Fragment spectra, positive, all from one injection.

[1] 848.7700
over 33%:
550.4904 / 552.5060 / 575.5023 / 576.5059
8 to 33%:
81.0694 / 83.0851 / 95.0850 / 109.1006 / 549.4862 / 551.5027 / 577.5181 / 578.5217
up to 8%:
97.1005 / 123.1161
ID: triacylglycerol; TG 50:2; C53H98O6; [M+NH4]+. Only the total of carbons and double bonds is known. RT = 42.4 min.
Fragment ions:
m/z 81.0694 C6H9+
m/z 83.0851 C6H11+
m/z 95.0850 C7H11+
m/z 97.1005 C7H13+
m/z 109.1006 C8H13+
m/z 123.1161 C9H15+
m/z 549.4862 C35H65O4+
m/z 551.5027 C35H67O4+
m/z 575.5023 C37H67O4+
m/z 577.5181 C37H69O4+

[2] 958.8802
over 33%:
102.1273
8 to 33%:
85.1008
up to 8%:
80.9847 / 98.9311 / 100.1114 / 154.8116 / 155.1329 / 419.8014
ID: Composition C61H116NO6+; not identified further. (p = 0.94). RT = 42.3 min.
Fragment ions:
m/z 85.1008 C6H13+

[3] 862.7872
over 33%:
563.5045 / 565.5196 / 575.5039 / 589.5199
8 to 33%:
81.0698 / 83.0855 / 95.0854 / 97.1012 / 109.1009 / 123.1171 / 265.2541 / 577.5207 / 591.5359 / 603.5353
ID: Lipid: TG 51:2 (C54H100O6, [M+NH4]+). RT = 42.5 min.
Fragment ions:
m/z 81.0698 C6H9+
m/z 83.0855 C6H11+
m/z 95.0854 C7H11+
m/z 97.1012 C7H13+
m/z 109.1009 C8H13+
m/z 123.1171 C9H15+
m/z 565.5196 C36H69O4+
m/z 575.5039 C37H67O4+
m/z 603.5353 C39H71O4+

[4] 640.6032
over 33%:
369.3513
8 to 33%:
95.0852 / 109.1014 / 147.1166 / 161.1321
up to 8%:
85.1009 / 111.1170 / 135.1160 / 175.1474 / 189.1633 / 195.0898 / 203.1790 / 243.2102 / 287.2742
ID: [M+NH4]+ of CE 16:1, C43H74O2 (rule-based lipid annotation). RT = 42.3 min.
Fragment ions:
m/z 85.1009 C6H13+
m/z 95.0852 C7H11+
m/z 109.1014 C8H13+
m/z 111.1170 C8H15+
m/z 135.1160 C10H15+
m/z 147.1166 C11H15+
m/z 161.1321 C12H17+
m/z 175.1474 C13H19+
m/z 189.1633 C14H21+
m/z 203.1790 C15H23+
m/z 243.2102 C18H27+
m/z 369.3513 C27H45+

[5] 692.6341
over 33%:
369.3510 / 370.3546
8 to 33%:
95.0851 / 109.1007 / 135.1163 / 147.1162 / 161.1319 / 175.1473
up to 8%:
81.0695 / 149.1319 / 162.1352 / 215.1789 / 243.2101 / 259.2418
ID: CE 20:3, C47H78O2, [M+NH4]+; cholesteryl ester by its class-specific fragments. The chain is known only by its carbons and double bonds. RT = 42.4 min.
Fragment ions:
m/z 81.0695 C6H9+
m/z 95.0851 C7H11+
m/z 109.1007 C8H13+
m/z 135.1163 C10H15+
m/z 147.1162 C11H15+
m/z 149.1319 C11H17+
m/z 161.1319 C12H17+
m/z 175.1473 C13H19+
m/z 215.1789 C16H23+
m/z 243.2101 C18H27+
m/z 259.2418 C19H31+
m/z 369.3510 C27H45+

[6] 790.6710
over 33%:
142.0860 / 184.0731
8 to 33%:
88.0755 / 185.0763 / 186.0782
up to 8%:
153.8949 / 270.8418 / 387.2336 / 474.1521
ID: [M+H]+ of PC O-37:0, C45H92NO7P (rule-based lipid annotation). RT = 42.4 min.
Fragment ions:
m/z 88.0755 C4H10NO+
m/z 142.0860 C7H12NO2+
m/z 184.0731 C5H15NO4P+

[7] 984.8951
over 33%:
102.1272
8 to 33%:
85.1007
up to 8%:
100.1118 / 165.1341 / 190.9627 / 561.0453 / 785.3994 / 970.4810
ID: Composition C63H118NO6+; not identified further. (p = 0.96). RT = 42.4 min.
Fragment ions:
m/z 85.1007 C6H13+

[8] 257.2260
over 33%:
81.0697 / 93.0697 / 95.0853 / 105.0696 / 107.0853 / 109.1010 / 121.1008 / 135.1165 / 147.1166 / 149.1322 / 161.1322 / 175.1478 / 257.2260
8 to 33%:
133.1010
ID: Composition C19H29+; not identified further. Class: Steroids and steroid derivatives. (p = 1.00). RT = 42.2 min.
Fragment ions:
m/z 81.0697 C6H9+
m/z 93.0697 C7H9+
m/z 95.0853 C7H11+
m/z 105.0696 C8H9+
m/z 107.0853 C8H11+
m/z 109.1010 C8H13+
m/z 121.1008 C9H13+
m/z 133.1010 C10H13+
m/z 135.1165 C10H15+
m/z 147.1166 C11H15+
m/z 149.1322 C11H17+
m/z 161.1322 C12H17+ (loss of C7H12)
m/z 175.1478 C13H19+ (loss of C6H10)
m/z 257.2260 precursor
Structure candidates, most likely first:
Androstane-3,17-diol, CC12CCC3C(CCC4CC(O)CCC43C)C1CCC2O as [M+H-2H2O]+, p=8%
CC12CCCC1C1CC=C3CC(O)CCC3(C)C1CC2 as [M+H-H2O]+, p=8%
CC12CCCC=C1CCC1C2CCC2(C)C(O)CCC12 as [M+H-H2O]+, p=8%
not listed, p=76%

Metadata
Source: Homo sapiens
MS platform: Orbitrap Eclipse
Preparation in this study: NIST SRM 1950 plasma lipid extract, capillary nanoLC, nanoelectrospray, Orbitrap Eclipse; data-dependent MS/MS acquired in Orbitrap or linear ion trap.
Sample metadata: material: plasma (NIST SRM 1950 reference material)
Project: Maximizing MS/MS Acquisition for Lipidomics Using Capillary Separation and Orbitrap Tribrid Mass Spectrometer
